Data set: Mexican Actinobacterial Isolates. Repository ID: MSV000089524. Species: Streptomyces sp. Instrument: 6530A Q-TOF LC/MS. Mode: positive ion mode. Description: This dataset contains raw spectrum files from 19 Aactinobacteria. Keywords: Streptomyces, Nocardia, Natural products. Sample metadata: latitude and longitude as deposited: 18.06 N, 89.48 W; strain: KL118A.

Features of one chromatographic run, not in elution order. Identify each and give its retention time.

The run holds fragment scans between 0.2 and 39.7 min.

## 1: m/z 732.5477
57.0699 <100> C4H9+
59.0488 <7> C3H7O+
71.0870 <25>
73.0662 <33>
83.0796 <10>
85.0978 <20>
87.0430 <64> C4H7O2+
89.0583 <55> C4H9O2+
96.0877 <21>
97.1050 <34>
111.1215 <9>
113.1332 <64> C8H17+
133.0845 <27> C6H13O3+
155.0047 <7>
Result: C36H78NO13+; most likely C36H74O13 as [M+NH4]+. No structure assigned. It comes off at 27.5 min.
Chance of each structure for C36H74O13 [M+NH4]+: CCCCCCCCCCCCOCCOCCOCCOCCOCCOCCOCCOCCOCCOCCOCCOCCO 0.46; CCCCCCCCOCCOCCOCCOCCOCCOCCOCCOCCOCCOCCOCCOCCOCCCC 0.08; CCCCCCCCCCCCOCCCOCOCCOCCOCCOCCOCCOCCOCCOCCOCCOCCO 0.06; CCCCCCOCCOCCOCCOCCOCCOCCOCCOCCOCCOCCOCCOCCOCCCCCC 0.05; CCCCCCCCCCCCC(O)COCCOCCOCCOCCOCCOCCOCCOCCOCCOCCOCCO 0.05; other 0.30

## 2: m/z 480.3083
55.0568 <20>
62.0608 <32> C2H8NO+
69.0689 <20> C5H9+
83.0846 <18> C6H11+
95.0846 <14> C7H11+
97.0979 <15>
98.9879 <9>
121.1041 <16>
123.1157 <8> C9H15+
155.0005 <15>
191.1786 <11> C14H23+
308.2956 <34> C20H38NO+
339.2870 <100> C21H39O3+
340.0728 <7>
Result: [M+H]+ of LPE 18:1, C23H46NO7P (rule-based lipid annotation). The chain is known only by its carbons and double bonds. It comes off at 26.5 min.

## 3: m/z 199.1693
57.0696 <17> C4H9+
69.0686 <100> C5H9+
83.0866 <35> C6H11+
107.0853 <57> C8H11+ loss of C4H12O2
109.9865 <3>
111.1161 <42> C8H15+ loss of C4H8O2
Result: The ion is C12H23O2+. It comes off at 24.8 min.

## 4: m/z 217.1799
55.0549 <36> C4H7+
57.0339 <11> C3H5O+
57.0697 <45> C4H9+
59.0485 <26> C3H7O+
69.0695 <100> C5H9+
71.0465 <11>
85.1013 <4> C6H13+
89.0597 <59>
111.1151 <24> C8H15+
Result: C12H25O3+; most likely C12H24O3 as [M+H]+. No structure assigned. It comes off at 24.8 min.
Chance of each structure for C12H24O3 [M+H]+: CC(C)C(=O)OCC(C)(C)C(O)C(C)C 0.28; (1-hydroxy-2,2,4-trimethylpentan-3-yl) 2-methylpropanoate, CC(C)C(=O)OC(C(C)C)C(C)(C)CO 0.07; 3-hydroxy-2,4,4-trimethylpentyl 2-methylpropanoate, CC(C)C(=O)OCC(C)C(O)C(C)(C)C 0.03; CC(C)C(=O)OC(C(C)CO)C(C)(C)C 0.03; other 0.59

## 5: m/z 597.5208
55.0163 <5> C3H3O+
70.0635 <14> C4H8N+
85.0989 <3>
115.0862 <100> C5H11N2O+
116.0666 <14>
133.0956 <5> C5H13N2O2+
208.2117 <3>
235.1118 <4>
278.2464 <5> C18H32NO+
305.2584 <12> C19H33N2O+
323.2576 <8> C20H35O3+
324.2509 <2>
341.2750 <4> C19H37N2O3+
371.3363 <3>
Result: C35H69N2O5+; most likely C35H68N2O5 as [M+H]+. No structure assigned. It comes off at 28.6 min.
Chance of each structure for C35H68N2O5 [M+H]+: CCCCCCCCCCCCCCCC(=O)OC(CCCCCCCCCCC)CC(=O)NC(CCCN)C(=O)O (in silico) 0.17; CCCCCCCCCCCCCCCC(=O)OC(CCCCCC)CCCCCCC(=O)NC(CCCN)C(=O)O 0.13; other 0.70

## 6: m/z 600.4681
57.0683 <41> C4H9+
71.0873 <7>
73.0608 <10>
85.0981 <10>
87.0427 <2> C4H7O2+
89.0585 <100> C4H9O2+
97.0960 <5>
107.0814 <6>
132.8256 <5>
133.0874 <13>
135.1004 <2> C6H15O3+
446.0895 <2>
Result: Tentative: Polidocanol (C30H62O10, [M+NH4]+), CCCCCCCCCCCCOCCOCCOCCOCCOCCOCCOCCOCCOCCO, or a close isomer. Branching and double-bond position are not determined by this spectrum. It comes off at 27.6 min.

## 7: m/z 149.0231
65.0383 <13> C5H5+ loss of C3O3
80.0655 <2>
121.0271 <49> C7H5O2+ loss of CO
149.0207 <100> C8H5O3+ (precursor)
Result: The ion is C8H5O3+. It comes off at 22.5 min.

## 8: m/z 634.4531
70.8955 <4>
71.0865 <84> C5H11+
85.0972 <9>
89.0585 <100> C4H9O2+
93.0664 <6>
119.0805 <26>
121.0599 <40>
133.0896 <43>
163.1507 <5>
177.1125 <17> C8H17O4+
193.1197 <9> C12H17O2+
247.2029 <17> C17H27O+
291.2264 <11> C19H31O2+
Result: The ion is C33H64NO10+. It comes off at 27.3 min.

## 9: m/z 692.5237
55.0583 <9>
57.0694 <100> C4H9+
67.0539 <25> C5H7+
69.0698 <8> C5H9+
71.0844 <69> C5H11+
81.0687 <18> C6H9+
83.0841 <21> C6H11+
85.1045 <11>
95.0850 <42> C7H11+
99.1116 <12>
109.1011 <27> C8H13+
111.1149 <16> C8H15+
247.0913 <7> C7H20O7P+
268.2528 <14>
Result: The ion is C37H75NO8P+. Class: Glycerophospholipids. It comes off at 27.9 min.

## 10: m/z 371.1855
69.0664 <23>
83.0189 <23>
89.0585 <14>
217.0488 <59> C12H9O4+
219.0640 <26> C12H11O4+
233.0793 <57> C13H13O4+
244.0696 <17>
247.0590 <62> C13H11O5+
261.0722 <100> C14H13O5+
273.1126 <17> C16H17O4+ loss of C6H10O
287.1280 <12> C17H19O4+ loss of C5H8O
289.1087 <13>
301.1028 <11> C17H17O5+ loss of C5H10
315.1198 <17> C18H19O5+ loss of C4H8
Result: [M+H]+ of C22H26O5. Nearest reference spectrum Furaquinocin C, COC1=C(C)C(=O)c2c(cc(O)c3c2OC(C)C3(C)CCC=C(C)C)C1=O; the fit is partial, so an isomer is as likely. Class: Organoheterocyclic compounds / Naphthofurans. It comes off at 27.0 min.

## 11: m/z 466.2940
57.0323 <32> C3H5O+
57.0698 <12> C4H9+
67.0546 <11> C5H7+
69.0703 <100> C5H9+
79.0525 <13> C6H7+
81.0692 <22> C6H9+
83.0844 <38> C6H11+
85.1056 <11>
93.0716 <12>
99.0788 <12> C6H11O+
99.1122 <25>
135.1139 <8>
294.2783 <9> C19H36NO+
325.2695 <71> C20H37O3+
Result: Fragments are those of a lysophosphatidylethanolamine. Mass fits LPE 17:1, C22H44NO7P, as [M+H]+. The chain is known only by its carbons and double bonds. It comes off at 26.0 min.

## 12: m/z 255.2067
55.0535 <4> C4H7+
57.0689 <10> C4H9+
67.0553 <35> C5H7+
69.0296 <6>
69.0689 <11> C5H9+
81.0667 <8>
95.0852 <100> C7H11+
105.0686 <22> C8H9+
107.0848 <9> C8H11+
109.0997 <42> C8H13+
119.0839 <23> C9H11+
175.1427 <25> C8H19N2O2+ loss of C6H8
185.0954 <5>
210.1886 <6>
Result: Best ion formula, uncertain: C14H27N2O2+. It comes off at 21.4 min.

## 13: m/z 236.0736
77.0375 <66> C6H5+
78.0438 <5>
119.0618 <12>
140.9983 <100> C6H5O2S+ loss of C6H9N
174.9982 <3>
219.0410 <30>
Result: The ion is C12H14NO2S+. It comes off at 21.1 min.

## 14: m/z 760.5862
60.0800 <8> C3H10N+
71.0850 <5> C5H11+
85.0996 <4>
86.0948 <17> C5H12N+
98.9783 <8>
104.1108 <3>
113.0587 <4> C6H9O2+
125.0001 <12> C2H6O4P+
184.0316 <4>
184.0726 <100>
207.0531 <2>
311.1794 <3>
Result: PC 34:1, C42H82NO8P, [M+H]+; phosphatidylcholine by its class-specific fragments. Only the total of carbons and double bonds is known. It comes off at 27.9 min.

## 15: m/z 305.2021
97.0752 <69> C5H9N2+
105.0697 <10> C8H9+
201.1357 <100> C13H17N2+
Result: C21H25N2+; most likely C21H24N2 as [M+H]+. No structure assigned. It comes off at 21.8 min.

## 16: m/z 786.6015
60.0800 <3>
69.0688 <4> C5H9+
86.0954 <33> C5H12N+
98.9813 <3>
124.0375 <5> C6H6NO2+
124.9969 <7>
135.0782 <6> C9H11O+
184.0722 <100> C5H15NO4P+
301.0881 <12>
305.1501 <3>
Result: Lipid: PC 36:2 (C44H84NO8P, [M+H]+). It comes off at 26.6 min.

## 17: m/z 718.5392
57.0711 <100> C4H9+
67.0525 <96> C5H7+
81.0708 <46> C6H9+
95.0843 <57> C7H11+
111.1126 <68>
113.0938 <65> C7H13O+
139.1112 <54> C9H15O+
149.1404 <59>
151.1428 <40>
179.1757 <31>
308.2854 <31>
314.2703 <58>
318.2507 <48>
577.5183 <60> C37H69O4+
Result: PE 34:1, C39H76NO8P, [M+H]+; phosphatidylethanolamine by its class-specific fragments. Only the total of carbons and double bonds is known. It comes off at 26.5 min.

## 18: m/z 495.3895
57.0686 <93> C4H9+
71.0851 <41> C5H11+
83.0837 <38> C6H11+
85.1044 <25>
89.0579 <100> C4H9O2+
117.0931 <31>
133.0869 <41> C6H13O3+
365.4048 <26>
441.7925 <21>
Result: C26H55O8+; most likely C26H54O8 as [M+H]+. No structure assigned. It comes off at 27.7 min.
Chance of each structure for C26H54O8 [M+H]+: Dodecylheptaglycol, CCCCCCCCCCCCOCCOCCOCCOCCOCCOCCOCCO 0.50; other 0.50

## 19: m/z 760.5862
60.0798 <8> C3H10N+
86.0953 <19> C5H12N+
124.9979 <16> C2H6O4P+
184.0727 <100>
Result: C42H83NO8P+; most likely C42H82NO8P as [M+H]+. No structure assigned. Class: Glycerophospholipids. It comes off at 27.3 min.

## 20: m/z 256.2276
55.0534 <16> C4H7+
65.0378 <27> C5H5+
81.0698 <100> C6H9+
83.0846 <19> C6H11+
93.0657 <21>
95.0833 <40> C7H11+
107.0850 <7> C8H11+
109.0981 <13>
121.0952 <10>
122.9322 <5>
123.0829 <6>
123.1129 <5>
126.9384 <9>
137.0920 <12>
Result: The ion is C15H30NO2+. It comes off at 25.6 min.

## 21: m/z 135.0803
91.0543 <7> C7H7+ loss of C2H4O
105.0675 <100> C8H9+ loss of CH2O
107.0815 <34>
107.1302 <18>
Result: The ion is C9H11O+. It comes off at 25.5 min.

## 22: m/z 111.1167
55.0539 <6> C4H7+ loss of C4H8
68.9936 <37>
69.0702 <100> C5H9+ loss of C3H6
83.0839 <20> C6H11+ loss of C2H4
99.9319 <6>
Result: The ion is C8H15+. It comes off at 25.1 min.

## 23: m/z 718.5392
55.0574 <32>
57.0684 <35> C4H9+
58.0649 <18> C3H8N+
67.0563 <33>
81.0712 <38> C6H9+
83.0859 <30> C6H11+
85.1026 <14>
93.0658 <13>
95.0854 <100> C7H11+
97.0962 <24>
135.1102 <9>
151.1484 <28> C11H19+
282.2706 <22>
577.5217 <18>
Result: Lipid PE 34:1 (C39H76NO8P, [M+H]+); chains and positions are not fixed. It comes off at 29.0 min.

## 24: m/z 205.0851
57.0681 <10> C4H9+
58.0715 <6>
71.0890 <7>
81.0727 <50>
91.0503 <7>
93.0326 <4>
93.0690 <17> C7H9+
95.0842 <6>
121.0294 <15> C7H5O2+ loss of C5H8O
121.1040 <12>
123.1159 <15>
135.1133 <6>
149.0221 <100> C8H5O3+ loss of C4H8
149.1276 <4>
Result: The ion is C12H13O3+. It comes off at 27.2 min.
Chance of each structure for C12H14O4 [M+H-H2O]+: Diethyl phthalate, CCOC(=O)c1ccccc1C(=O)OCC 0.16; other 0.84

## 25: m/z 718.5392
55.0547 <58> C4H7+
57.0706 <59> C4H9+
62.0572 <39>
67.0541 <81> C5H7+
69.0710 <45> C5H9+
71.0843 <49> C5H11+
83.0852 <51> C6H11+
95.0866 <75> C7H11+
97.0989 <35> C7H13+
121.0996 <67> C9H13+
123.1111 <75>
282.2670 <38>
299.2569 <39> C18H35O3+
577.5201 <100> C37H69O4+
Result: The ion is C39H77NO8P+. It comes off at 28.6 min.

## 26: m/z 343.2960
57.0692 <5> C4H9+
58.0635 <5> C3H8N+
81.0722 <12>
97.0981 <5>
123.1164 <7> C9H15+
183.1700 <7>
202.1080 <10>
229.1262 <18>
240.2322 <100> C15H30NO+
241.2396 <8>
242.1931 <2>
Result: The ion is C19H39N2O3+. Class: Carboxylic acids and derivatives. It comes off at 24.0 min.

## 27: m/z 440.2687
57.0695 <92> C4H9+
71.0844 <79> C5H11+
99.0078 <100> C4H3O3+
112.1109 <30>
134.9683 <8>
180.9736 <42>
181.0244 <8>
200.1658 <21>
Result: The ion is C20H42NO7S+. Class: Fatty Acyls. It comes off at 26.1 min.

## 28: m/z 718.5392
57.0697 <70> C4H9+
67.0539 <83> C5H7+
71.0843 <100> C5H11+
72.0846 <65>
85.0986 <31>
95.0848 <100> C7H11+
97.0600 <39>
97.0965 <55>
109.0998 <57> C8H13+
121.0984 <53>
184.0732 <72>
296.2928 <36> C19H38NO+
325.2735 <37> C20H37O3+
577.5098 <30>
Result: [M+H]+ of PC 31:1, C39H76NO8P (rule-based lipid annotation). Only the total of carbons and double bonds is known. It comes off at 28.0 min.

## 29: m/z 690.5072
69.0686 <100> C5H9+
71.0428 <7>
81.0702 <19> C6H9+
95.0856 <48> C7H11+
109.1049 <38>
111.0779 <12> C7H11O+
121.0957 <21>
123.1125 <8>
148.0623 <6>
227.1327 <4>
268.2514 <5>
542.4984 <9>
549.4774 <11>
552.4704 <17> C30H67NO5P+
Result: C37H73NO8P+; most likely C37H72NO8P as [M+H]+. No structure assigned. Class: Glycerophospholipids. It comes off at 28.0 min.
